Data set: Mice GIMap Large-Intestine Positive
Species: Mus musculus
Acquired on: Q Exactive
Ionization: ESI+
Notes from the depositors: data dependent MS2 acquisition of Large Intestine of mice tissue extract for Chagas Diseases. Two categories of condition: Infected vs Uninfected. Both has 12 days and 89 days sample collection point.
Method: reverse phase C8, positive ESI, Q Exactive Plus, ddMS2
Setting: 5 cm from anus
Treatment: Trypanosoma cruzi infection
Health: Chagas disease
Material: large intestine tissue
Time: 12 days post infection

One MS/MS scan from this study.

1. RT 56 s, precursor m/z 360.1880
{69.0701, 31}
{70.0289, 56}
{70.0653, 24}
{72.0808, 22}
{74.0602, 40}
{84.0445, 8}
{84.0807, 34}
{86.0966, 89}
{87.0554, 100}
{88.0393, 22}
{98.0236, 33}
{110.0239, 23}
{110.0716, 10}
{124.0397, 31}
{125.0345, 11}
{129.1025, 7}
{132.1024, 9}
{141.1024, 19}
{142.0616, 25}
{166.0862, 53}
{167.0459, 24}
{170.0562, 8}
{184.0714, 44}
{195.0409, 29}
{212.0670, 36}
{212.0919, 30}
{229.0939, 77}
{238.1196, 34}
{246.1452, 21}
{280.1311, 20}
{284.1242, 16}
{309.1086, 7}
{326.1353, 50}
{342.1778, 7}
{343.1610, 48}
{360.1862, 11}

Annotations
1 (360.1880): Formula only (level 4): C14H25N5O6, [M+H]+.
Peak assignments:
360.1862 precursor
343.1610 C14H23N4O6+ (loss of NH3)
342.1778 C14H24N5O5+ (loss of H2O)
284.1242 C12H18N3O5+ (loss of C2H8N2O)
246.1452 C10H20N3O4+
238.1196 C11H16N3O3+
229.0939 C8H13N4O4+
212.0919 C10H14NO4+
212.0670 C8H10N3O4+
195.0409 C8H7N2O4+
184.0714 C7H10N3O3+
170.0562 C6H8N3O3+
167.0459 C7H7N2O3+
166.0862 C9H12NO2+
142.0616 C5H8N3O2+
141.1024 C7H13N2O+
132.1024 C6H14NO2+
129.1025 C6H13N2O+
125.0345 C5H5N2O2+
124.0397 C6H6NO2+
110.0716 C5H8N3+
110.0239 C5H4NO2+
98.0236 C4H4NO2+
88.0393 C3H6NO2+
87.0554 C3H7N2O+
86.0966 C5H12N+
84.0807 C5H10N+
84.0445 C4H6NO+
74.0602 C3H8NO+
72.0808 C4H10N+
70.0653 C4H8N+
70.0289 C3H4NO+
69.0701 C5H9+
